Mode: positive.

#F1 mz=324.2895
VERY STRONG, above 50% of base peak: m/z 62.060 [C2H8NO+]
STRONG, 15-50%: m/z 279.093,307.263 [C20H35O2+ (loss of NH3)],324.289 [C20H38NO2+ precursor]
MEDIUM, 4-15%: m/z 69.070 [C5H9+],81.070 [C6H9+],95.086 [C7H11+]
WEAK, below 4%: m/z 63.064,67.054,83.085,97.101,109.101,123.117,254.178,280.096,308.263
Which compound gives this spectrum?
Fragments are those of a N-acylethanolamine. Mass fits NAE 18:2, C20H37NO2, as [M+H]+. Retention 308 s.

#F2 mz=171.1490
VERY STRONG, above 50% of base peak: m/z 89.071 [C3H9N2O+ (loss of C6H10)],171.149 [C9H19N2O+ precursor]
STRONG, 15-50%: m/z 72.044 [C3H6NO+ (loss of C6H13N)]
MEDIUM, 4-15%: m/z 83.085 [C6H11+ (loss of C3H8N2O)],100.112 [C6H14N+ (loss of C3H5NO)],130.050,148.977
WEAK, below 4%: m/z 55.054,69.070,71.049,74.024,84.044 [C4H6NO+ (loss of C5H13N)],88.952,90.074,93.070,97.007,107.085 [C8H11+ (loss of CH8N2O)],108.039,109.101,111.080,120.024,125.096,130.008,130.086,130.122,130.159,130.966,131.054,135.080,135.117,142.147,148.018,153.090,153.127
Identity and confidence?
Ion C9H19N2O+, likely [M+H]+ of C9H18N2O; structure open. (p = 0.90). Retention 309 s.
Structure candidates for C9H18N2O [M+H]+, most likely first: 3-Cyclohexyl-1,1-dimethylurea, CN(C)C(=O)NC1CCCCC1: 0.14; none of these: 0.86

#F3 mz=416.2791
VERY STRONG, above 50% of base peak: m/z 200.092 [C9H14NO4+],398.268 [C25H36NO3+ (loss of H2O)]
STRONG, 15-50%: m/z 58.065 [C3H8N+],156.102 [C8H14NO2+],168.102 [C9H14NO2+],214.106 [C10H16NO4+]
MEDIUM, 4-15%: m/z 90.977,119.085 [C9H11+],134.097 [C9H12N+],161.133 [C12H17+],163.148 [C12H19+],170.117 [C9H16NO2+],171.118,182.118 [C10H16NO2+],210.148 [C12H20NO2+],213.163 [C16H21+],217.195 [C16H25+ (loss of C9H13NO4)],225.164 [C17H21+ (loss of C8H17NO4)],302.211 [C19H28NO2+ (loss of C6H10O2)],326.211 [C21H28NO2+ (loss of C4H10O2)],380.258 [C25H34NO2+ (loss of 2 H2O)],397.289,399.271
WEAK, below 4%: m/z 95.086,95.113,116.964,121.101,132.067,133.086,238.154,330.914
Identity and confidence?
Ion C25H38NO4+, likely [M+H]+ of C25H37NO4; structure open. (p = 0.96). Retention 310 s.
Structure candidates for C25H37NO4 [M+H]+, most likely first: CC1CC(C)C2C(C=CC(C3(C)OC3C)C2C(=O)C2=C(O)C(C(C)C)N(C)C2=O)C1: 0.30; none of these: 0.70

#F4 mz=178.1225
VERY STRONG, above 50% of base peak: m/z 178.122 [C11H16NO+ precursor]
STRONG, 15-50%: m/z 119.049 [C8H7O+ (loss of C3H9N)]
MEDIUM, 4-15%: m/z 58.065 [C3H8N+ (loss of C8H8O)]
WEAK, below 4%: m/z 57.034,88.021,91.054 [C7H7+ (loss of C4H9NO)],115.046,120.052,124.052,136.075 [C8H10NO+ (loss of C3H6)],137.060,138.054,160.075
What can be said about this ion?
Ion formula C11H16NO+; adduct and structure open. (p = 1.00). Retention 312 s.
Structure candidates for C11H16NO [M]+, most likely first: (3-formylphenyl)methyl-trimethylazanium, C[N+](C)(C)Cc1cccc(C=O)c1: 0.18; (2-formylphenyl)methyl-trimethylazanium, C[N+](C)(C)Cc1ccccc1C=O: 0.18; trimethyl(phenacyl)azanium, C[N+](C)(C)CC(=O)c1ccccc1: 0.16; (4-formylphenyl)methyl-trimethylazanium, C[N+](C)(C)Cc1ccc(C=O)cc1: 0.04; none of these: 0.44

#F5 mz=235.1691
VERY STRONG, above 50% of base peak: m/z 235.169 [C15H23O2+ precursor]
STRONG, 15-50%: m/z 179.106 [C11H15O2+ (loss of C4H8)]
MEDIUM, 4-15%: m/z 57.070 [C4H9+ (loss of C11H14O2)]
WEAK, below 4%: m/z 113.060 [C6H9O2+ (loss of C9H14)],123.044 [C7H7O2+ (loss of C8H16)],135.080 [C9H11O+ (loss of C6H12O)],152.947,161.096,165.091,170.958,175.074,175.112 [C12H15O+ (loss of C3H8O)],179.072,180.110,189.091,191.070,193.973,208.014,217.085
Identity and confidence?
Ion C15H23O2+, likely [M+H]+ of C15H22O2; structure open. (p = 0.93). Retention 313 s.
Structure candidates for C15H22O2 [M+H]+, most likely first: 3,5-Ditert-butyl-4-hydroxybenzaldehyde, CC(C)(C)c1cc(C=O)cc(C(C)(C)C)c1O: 0.37; 3,5-Di-tert-butylsalicylaldehyde, CC(C)(C)c1cc(C=O)c(O)c(C(C)(C)C)c1: 0.19; 3,5-Di-tert-butylbenzoic acid, CC(C)(C)c1cc(C(=O)O)cc(C(C)(C)C)c1: 0.04; none of these: 0.40

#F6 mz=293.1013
VERY STRONG, above 50% of base peak: m/z 257.081 [C15H13O4+ (loss of 2 H2O)]
STRONG, 15-50%: m/z 229.086 [C14H13O3+ (loss of CH2O2 + H2O)],275.091 [C15H15O5+ (loss of H2O)]
MEDIUM, 4-15%: m/z 91.054,258.084
WEAK, below 4%: m/z 57.070,59.049,101.060,178.161,201.092,231.102 [C14H15O3+ (loss of CH2O3)],239.069 [C15H11O3+ (loss of 3 H2O)]
What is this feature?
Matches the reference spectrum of Altenuene. Formula C15H16O6, ion [M+H]+, structure COc1cc(O)c2c(c1)C1=CC(O)C(O)CC1(C)OC2=O. Retention 314 s.

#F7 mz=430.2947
VERY STRONG, above 50% of base peak: m/z 214.107 [C10H16NO4+],412.284 [C26H38NO3+ (loss of H2O)]
STRONG, 15-50%: m/z 170.117 [C9H16NO2+],182.117 [C10H16NO2+],394.273 [C26H36NO2+ (loss of 2 H2O)]
MEDIUM, 4-15%: m/z 161.132 [C12H17+],163.148 [C12H19+],196.097 [C10H14NO3+],196.133 [C11H18NO2+],213.164 [C16H21+],215.110,217.195 [C16H25+],225.163 [C17H21+],231.174 [C16H23O+ (loss of C10H17NO3)],243.174 [C17H23O+ (loss of C9H17NO3)],261.184 [C17H25O2+ (loss of C9H15NO2)],316.226 [C20H30NO2+ (loss of C6H10O2)],340.227 [C22H30NO2+ (loss of C4H10O2)],358.237 [C22H32NO3+ (loss of C4H8O)],384.289 [C25H38NO2+ (loss of CH2O2)],388.284 [C24H38NO3+ (loss of C2H2O)],413.287,430.294 [C26H40NO4+ precursor]
WEAK, below 4%: m/z 95.085 [C7H11+],105.070 [C8H9+],109.101 [C8H13+],119.085 [C9H11+],143.085 [C11H11+],145.101 [C11H13+],147.117 [C11H15+],171.118,201.163 [C15H21+],224.164 [C13H22NO2+],285.185 [C19H25O2+ (loss of C7H15NO2)],355.213,395.275
Best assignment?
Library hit: CCC(C)c1c(O)c(C(=O)C2C3C(C)CC(C)CC3C=CC2C2(C)OC2C)c(O)n1C; C26H39NO4; [M+H]+. Retention 317 s.

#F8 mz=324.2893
VERY STRONG, above 50% of base peak: m/z 62.060 [C2H8NO+]
STRONG, 15-50%: m/z 307.264 [C20H35O2+ (loss of NH3)],324.289 [C20H38NO2+ precursor]
MEDIUM, 4-15%: m/z 67.054 [C5H7+],69.070 [C5H9+],81.070 [C6H9+],95.085 [C7H11+],109.101 [C8H13+],279.094
WEAK, below 4%: m/z 93.070,97.101,121.101,135.116,306.279,308.268
What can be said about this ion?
Lipid NAE 18:2 (C20H37NO2, [M+H]+); chains and positions are not fixed. (p = 0.94). Retention 318 s.

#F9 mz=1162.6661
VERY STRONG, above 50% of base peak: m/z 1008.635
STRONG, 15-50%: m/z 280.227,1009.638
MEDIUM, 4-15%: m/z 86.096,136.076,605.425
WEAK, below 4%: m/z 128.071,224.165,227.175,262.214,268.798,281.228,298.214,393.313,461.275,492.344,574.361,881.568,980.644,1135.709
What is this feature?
Unassigned. Retention 318 s.

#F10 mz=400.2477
VERY STRONG, above 50% of base peak: m/z 201.164 [C15H21+ (loss of C9H13NO4)]
STRONG, 15-50%: m/z 95.085 [C7H11+],105.070 [C8H9+],107.086 [C8H11+],145.101 [C11H13+],159.117 [C12H15+],196.096 [C10H14NO3+],200.091,382.235
MEDIUM, 4-15%: m/z 79.054 [C6H7+],81.070 [C6H9+],84.044 [C4H6NO+],91.054 [C7H7+],100.039,109.101 [C8H13+],119.086 [C9H11+],121.102 [C9H13+],133.101 [C10H13+],149.133,178.086 [C10H12NO2+],182.080 [C9H12NO3+],187.147,188.056,202.167,296.294,332.185 [C19H26NO4+ (loss of C5H8)],356.221,382.277
WEAK, below 4%: m/z 57.070,65.041,123.116,156.101,170.044 [C7H8NO4+],173.133 [C13H17+],258.731
Identity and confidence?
[M+H]+ of C24H33NO4. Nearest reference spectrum Altersetin, CC=CC=CC1C=CC2CC(C)CCC2C1(C)C(O)=C1C(=O)C(C(C)O)N=C1O; the fit is partial, so an isomer is as likely. Ambiguous: CC=CC=CC1C=CC2CC(C)CCC2C1(C)C(=O)c1c(O)[nH]c(C(C)O)c1O fits too. Retention 319 s.

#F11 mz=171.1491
VERY STRONG, above 50% of base peak: m/z 89.071 [C3H9N2O+ (loss of C6H10)],171.149 [C9H19N2O+ precursor]
STRONG, 15-50%: m/z 72.044 [C3H6NO+ (loss of C6H13N)]
MEDIUM, 4-15%: m/z 83.085 [C6H11+ (loss of C3H8N2O)],100.112 [C6H14N+ (loss of C3H5NO)],130.050
WEAK, below 4%: m/z 55.055 [C4H7+ (loss of C5H12N2O)],69.070,74.023,74.060,84.044 [C4H6NO+ (loss of C5H13N)],88.952,90.074,97.007,97.065,107.086 [C8H11+ (loss of CH8N2O)],108.039,109.101,111.080 [C7H11O+ (loss of C2H8N2)],113.108,120.023,125.096,130.008,130.086,130.123 [C7H16NO+ (loss of C2H3N)],130.159,130.966,131.054,142.146,148.018,148.977,153.091,153.127
Which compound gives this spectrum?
Ion C9H19N2O+, likely [M+H]+ of C9H18N2O; structure open. (p = 0.90). Retention 320 s.
Structure candidates for C9H18N2O [M+H]+, most likely first: 3-Cyclohexyl-1,1-dimethylurea, CN(C)C(=O)NC1CCCCC1: 0.14; none of these: 0.86

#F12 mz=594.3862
VERY STRONG, above 50% of base peak: m/z 194.117 [C11H16NO2+],453.306 [C23H41N4O5+ (loss of C7H11NO2)],594.386 [C30H52N5O7+ precursor]
STRONG, 15-50%: m/z 135.080 [C9H11O+],157.097 [C7H13N2O2+],309.205,368.253 [C19H34N3O4+],481.298,566.389 [C29H52N5O6+ (loss of CO)]
MEDIUM, 4-15%: m/z 58.065 [C3H8N+],114.055 [C5H8NO2+],173.096 [C12H13O+],175.107 [C7H15N2O3+],195.121,212.128 [C11H18NO3+],271.164 [C13H23N2O4+],279.204,283.165 [C14H23N2O4+],340.221 [C17H30N3O4+],454.310,482.304
WEAK, below 4%: m/z 69.070,86.060,166.122,191.106,199.143,205.049,217.867,255.169,361.351,396.245,439.290
Identity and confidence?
Ion C30H52N5O7+, likely [M+H]+ of C30H51N5O7; structure open. (p = 0.98). Retention 321 s.
Structure candidates for C30H51N5O7 [M+H]+, most likely first: Destruxin B, CCC(C)C1N=C(O)C2CCCN2C(=O)C(CC(C)C)OC(=O)CCN=C(O)C(C)N(C)C(=O)C(C(C)C)N(C)C1=O: 0.11; Bursaphelocide-B, CCC(C)C1N=C(O)C2CCCN2C(=O)C(C(C)CC)OC(=O)CCN=C(O)C(C)N(C)C(=O)C(C(C)C)N(C)C1=O: 0.04; none of these: 0.85

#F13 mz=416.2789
VERY STRONG, above 50% of base peak: m/z 200.091 [C9H14NO4+],398.268 [C25H36NO3+ (loss of H2O)]
STRONG, 15-50%: m/z 156.102 [C8H14NO2+],168.102 [C9H14NO2+],214.106 [C10H16NO4+],380.257 [C25H34NO2+ (loss of 2 H2O)],399.272
MEDIUM, 4-15%: m/z 58.065,95.086 [C7H11+],109.101 [C8H13+],119.085 [C9H11+],147.116 [C11H15+],161.132 [C12H17+],163.147 [C12H19+],182.081 [C9H12NO3+],182.117 [C10H16NO2+],213.163 [C16H21+],261.185 [C17H25O2+ (loss of C8H13NO2)],271.205,302.211 [C19H28NO2+ (loss of C6H10O2)],312.170,326.211 [C21H28NO2+ (loss of C4H10O2)],344.222 [C21H30NO3+ (loss of C4H8O)],374.268 [C23H36NO3+ (loss of C2H2O)],397.293,416.278 [C25H38NO4+ precursor]
WEAK, below 4%: m/z 57.070 [C4H9+],105.070 [C8H9+],143.085 [C11H11+],159.117 [C12H15+],162.135,170.117 [C9H16NO2+],199.144,215.111,225.164 [C17H21+ (loss of C8H17NO4)],285.185 [C19H25O2+ (loss of C6H13NO2)]
What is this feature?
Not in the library, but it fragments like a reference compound (CCC(C)c1c(O)c(C(=O)C2C3C(C)CC(C)CC3C=CC2C2(C)OC2C)c(O)n1C) offset by -14.0157 = -CH2. Formula C25H37NO4, [M+H]+. Treat the relationship as a lead only. Retention 322 s.

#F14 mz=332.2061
VERY STRONG, above 50% of base peak: m/z 91.054 [C7H7+],135.117 [C10H15+ (loss of C6H15NO6)],149.060 [C9H9O2+ (loss of C7H21NO4)]
STRONG, 15-50%: m/z 95.085 [C7H11+],97.065 [C6H9O+],113.060 [C6H9O2+],163.148 [C12H19+ (loss of C4H11NO6)],191.180 [C14H23+ (loss of C2H7NO6)],304.190
MEDIUM, 4-15%: m/z 121.101 [C9H13+]
Best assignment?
Level 4: C16H30NO6+. Retention 322 s.

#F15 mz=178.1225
VERY STRONG, above 50% of base peak: m/z 178.122 [C11H16NO+ precursor]
STRONG, 15-50%: m/z 119.049 [C8H7O+ (loss of C3H9N)]
MEDIUM, 4-15%: m/z 58.065 [C3H8N+ (loss of C8H8O)],91.054 [C7H7+ (loss of C4H9NO)]
WEAK, below 4%: m/z 57.034,59.073,88.021,115.046,120.052,136.075 [C8H10NO+ (loss of C3H6)],137.059,138.055,138.063,160.075,161.060
Which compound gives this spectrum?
Ion formula C11H16NO+; adduct and structure open. (p = 1.00). Retention 323 s.
Structure candidates for C11H16NO [M]+, most likely first: (3-formylphenyl)methyl-trimethylazanium, C[N+](C)(C)Cc1cccc(C=O)c1: 0.18; (2-formylphenyl)methyl-trimethylazanium, C[N+](C)(C)Cc1ccccc1C=O: 0.18; trimethyl(phenacyl)azanium, C[N+](C)(C)CC(=O)c1ccccc1: 0.16; (4-formylphenyl)methyl-trimethylazanium, C[N+](C)(C)Cc1ccc(C=O)cc1: 0.04; none of these: 0.44

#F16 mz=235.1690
VERY STRONG, above 50% of base peak: m/z 235.169 [C15H23O2+ precursor]
STRONG, 15-50%: m/z 179.106 [C11H15O2+ (loss of C4H8)]
MEDIUM, 4-15%: m/z 57.070 [C4H9+ (loss of C11H14O2)]
WEAK, below 4%: m/z 123.044 [C7H7O2+ (loss of C8H16)],161.096 [C11H13O+ (loss of C4H10O)],170.958,175.075,179.073,180.110,189.091,191.070,193.973,208.014,217.085
What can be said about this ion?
Ion C15H23O2+, likely [M+H]+ of C15H22O2; structure open. (p = 0.93). Retention 324 s.
Structure candidates for C15H22O2 [M+H]+, most likely first: 3,5-Ditert-butyl-4-hydroxybenzaldehyde, CC(C)(C)c1cc(C=O)cc(C(C)(C)C)c1O: 0.37; 3,5-Di-tert-butylsalicylaldehyde, CC(C)(C)c1cc(C=O)c(O)c(C(C)(C)C)c1: 0.19; 3,5-Di-tert-butylbenzoic acid, CC(C)(C)c1cc(C(=O)O)cc(C(C)(C)C)c1: 0.04; none of these: 0.40

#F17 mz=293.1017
VERY STRONG, above 50% of base peak: m/z 257.081 [C15H13O4+ (loss of 2 H2O)]
STRONG, 15-50%: m/z 229.086 [C14H13O3+ (loss of CH2O2 + H2O)],275.090 [C15H15O5+ (loss of H2O)]
MEDIUM, 4-15%: m/z 201.092,293.104 [C15H17O6+ precursor]
WEAK, below 4%: m/z 52.941,59.049,129.166,135.976,139.005,239.069 [C15H11O3+ (loss of 3 H2O)],247.097 [C14H15O4+ (loss of CH2O2)],258.084,274.110
What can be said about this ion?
[M+H]+, C15H16O6, COc1cc(O)c2c(c1)C1=CC(O)C(O)CC1(C)OC2=O, Altenuene [level 2] A positional isomer or stereoisomer could give the same spectrum. Retention 325 s.

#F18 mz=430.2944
VERY STRONG, above 50% of base peak: m/z 214.107 [C10H16NO4+],412.284 [C26H38NO3+ (loss of H2O)]
STRONG, 15-50%: m/z 170.117 [C9H16NO2+],182.117 [C10H16NO2+],394.273 [C26H36NO2+ (loss of 2 H2O)]
MEDIUM, 4-15%: m/z 119.085 [C9H11+],161.132 [C12H17+],163.148 [C12H19+],196.096 [C10H14NO3+],196.133 [C11H18NO2+],213.163 [C16H21+],215.110,217.195 [C16H25+],225.163 [C17H21+],231.174 [C16H23O+ (loss of C10H17NO3)],243.174 [C17H23O+ (loss of C9H17NO3)],261.185 [C17H25O2+ (loss of C9H15NO2)],316.226 [C20H30NO2+ (loss of C6H10O2)],340.226 [C22H30NO2+ (loss of C4H10O2)],358.237 [C22H32NO3+ (loss of C4H8O)],384.289 [C25H38NO2+ (loss of CH2O2)],388.284 [C24H38NO3+ (loss of C2H2O)],413.287,430.294 [C26H40NO4+ precursor]
WEAK, below 4%: m/z 95.085 [C7H11+],105.070 [C8H9+],107.085 [C8H11+],109.101 [C8H13+],143.085 [C11H11+],145.101 [C11H13+],171.118 [C13H15+],201.163 [C15H21+],224.164 [C13H22NO2+],285.185 [C19H25O2+ (loss of C7H15NO2)],355.214,395.277
What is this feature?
C26H39NO4, [M+H]+, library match (level 2). SMILES CCC(C)c1c(O)c(C(=O)C2C3C(C)CC(C)CC3C=CC2C2(C)OC2C)c(O)n1C. Retention 328 s.

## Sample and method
Acquired on: Q Exactive
Run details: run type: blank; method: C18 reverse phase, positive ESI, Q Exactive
Project: Chemical and Genetic Fungal Diversity
